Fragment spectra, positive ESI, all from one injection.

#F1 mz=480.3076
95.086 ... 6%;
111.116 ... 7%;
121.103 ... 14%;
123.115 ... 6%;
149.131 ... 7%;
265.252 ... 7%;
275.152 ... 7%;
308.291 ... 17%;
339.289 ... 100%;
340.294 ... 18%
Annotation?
lysophosphatidylethanolamine; LPE 18:1; C23H46NO7P; [M+H]+. The chain is known only by its carbons and double bonds. Retention time: 6.6 min.
Peak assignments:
339.289 C21H39O3+
265.252 C18H33O+
111.116 C8H15+
95.086 C7H11+

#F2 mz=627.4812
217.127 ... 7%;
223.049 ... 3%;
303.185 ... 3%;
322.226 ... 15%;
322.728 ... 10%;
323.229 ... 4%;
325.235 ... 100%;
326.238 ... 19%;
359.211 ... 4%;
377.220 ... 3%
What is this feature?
The ion is C34H68NaO8+. Likely class: Glycerolipids. Retention time: 7.2 min.
Peak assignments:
325.235 C17H34NaO4+

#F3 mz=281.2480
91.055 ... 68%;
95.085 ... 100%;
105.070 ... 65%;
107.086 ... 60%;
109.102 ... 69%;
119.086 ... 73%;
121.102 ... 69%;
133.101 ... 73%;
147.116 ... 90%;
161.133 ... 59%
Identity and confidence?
The ion is C18H33O2+. Retention time: 8.1 min.
Peak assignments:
133.101 C10H13+
121.102 C9H13+
119.086 C9H11+
109.102 C8H13+
107.086 C8H11+
105.070 C8H9+
95.085 C7H11+

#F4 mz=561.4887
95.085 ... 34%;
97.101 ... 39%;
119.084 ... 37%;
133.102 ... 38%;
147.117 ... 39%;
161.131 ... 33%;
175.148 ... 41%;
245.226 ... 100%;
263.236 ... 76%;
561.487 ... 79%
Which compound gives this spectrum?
The ion is C36H65O4+. Retention time: 8.1 min.
Peak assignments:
561.487 C36H65O4+ precursor
263.236 C18H31O+
245.226 C18H29+
175.148 C13H19+
147.117 C11H15+
133.102 C10H13+
97.101 C7H13+
95.085 C7H11+

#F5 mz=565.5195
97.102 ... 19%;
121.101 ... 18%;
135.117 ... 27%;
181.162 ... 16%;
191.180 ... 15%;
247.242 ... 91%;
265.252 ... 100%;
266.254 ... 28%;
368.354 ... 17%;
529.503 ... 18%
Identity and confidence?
The ion is C36H69O4+. Likely class: Fatty Acyls. Retention time: 8.6 min.
Peak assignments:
265.252 C18H33O+
247.242 C18H31+
191.180 C14H23+
135.117 C10H15+
121.101 C9H13+

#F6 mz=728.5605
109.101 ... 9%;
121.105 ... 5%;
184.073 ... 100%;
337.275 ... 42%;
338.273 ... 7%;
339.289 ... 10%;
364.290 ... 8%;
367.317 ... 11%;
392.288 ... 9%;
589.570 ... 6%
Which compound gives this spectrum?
Best ion formula, uncertain: C41H79NO7P+. Likely class: Glycerophospholipids. Retention time: 8.7 min.
Peak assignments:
339.289 C21H39O3+
337.275 C21H37O3+
184.073 C5H15NO4P+
109.101 C8H13+

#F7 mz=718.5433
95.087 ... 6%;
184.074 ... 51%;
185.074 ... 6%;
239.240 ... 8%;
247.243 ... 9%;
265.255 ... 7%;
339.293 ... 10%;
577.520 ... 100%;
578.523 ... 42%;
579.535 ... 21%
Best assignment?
The ion is C39H77NO8P+. Retention time: 8.9 min.
Peak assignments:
579.535 C37H71O4+
577.520 C37H69O4+
247.243 C18H31+
184.074 C5H15NO4P+

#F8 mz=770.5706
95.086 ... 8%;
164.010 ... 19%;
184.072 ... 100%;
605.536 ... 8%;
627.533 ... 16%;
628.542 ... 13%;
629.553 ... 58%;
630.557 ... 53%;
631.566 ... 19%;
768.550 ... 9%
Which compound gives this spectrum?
The ion is C43H81NO8P+. Retention time: 9.4 min.
Peak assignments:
631.566 C41H75O4+
630.557 C37H77NO4P+
629.553 C41H73O4+
628.542 C37H75NO4P+
627.533 C41H71O4+
184.072 C9H12O4+•
164.010 C4H7NO4P+
95.086 C7H11+

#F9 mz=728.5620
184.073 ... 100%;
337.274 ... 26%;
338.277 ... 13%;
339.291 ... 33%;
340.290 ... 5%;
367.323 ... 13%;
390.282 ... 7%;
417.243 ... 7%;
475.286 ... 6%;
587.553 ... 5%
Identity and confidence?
The ion is C41H79NO7P+. Likely class: Glycerophospholipids. Retention time: 9.7 min.
Peak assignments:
587.553 C36H76O3P+
367.323 C26H41N+•
339.291 C21H39O3+
337.274 C21H37O3+
184.073 C5H15NO4P+

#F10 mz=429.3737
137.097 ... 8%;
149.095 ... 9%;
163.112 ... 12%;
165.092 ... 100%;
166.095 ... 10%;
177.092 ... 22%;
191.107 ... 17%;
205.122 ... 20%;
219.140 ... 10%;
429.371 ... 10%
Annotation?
The ion is C29H49O2+. Retention time: 10.5 min.
Ranked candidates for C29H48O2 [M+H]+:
Cc1c(C)c2c(c(C)c1O)CCC(C)(C=CCC(C)CCCC(C)CCCC(C)C)O2 0.26
none of these 0.74
Peak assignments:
429.371 C29H49O2+ precursor
205.122 C13H17O2+
191.107 C12H15O2+
177.092 C11H13O2+
165.092 C10H13O2+
163.112 C11H15O+
137.097 C9H13O+

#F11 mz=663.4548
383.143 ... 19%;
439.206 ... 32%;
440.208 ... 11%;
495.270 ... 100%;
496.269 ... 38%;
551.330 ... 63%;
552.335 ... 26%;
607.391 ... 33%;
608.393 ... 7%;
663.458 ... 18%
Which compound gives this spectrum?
C42H63O4P, seen as [M+H]+. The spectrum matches Tris(2,4-di-tert-butylphenyl)phosphate, CC(C)(C)c1ccc(OP(=O)(Oc2ccc(C(C)(C)C)cc2C(C)(C)C)Oc2ccc(C(C)(C)C)cc2C(C)(C)C)c(C(C)(C)C)c1 (MSI level 2). Belongs to Organic acids and derivatives / Organic phosphoric acids and derivatives. Retention time: 11.2 min.
Peak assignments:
663.458 C42H64O4P+ precursor
607.391 C38H56O4P+ (C4H8 lost)
551.330 C34H48O4P+

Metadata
Species: Homo sapiens
Acquired on: maXis
Study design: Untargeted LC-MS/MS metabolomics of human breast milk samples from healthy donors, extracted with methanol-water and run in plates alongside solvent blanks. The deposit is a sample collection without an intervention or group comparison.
Sample metadata: clinical group: healthy; method: positive ESI, C18 RP-UPLC, maXis Impact, 5 uL injection; extract: methanol-water (4:1); material: breast milk
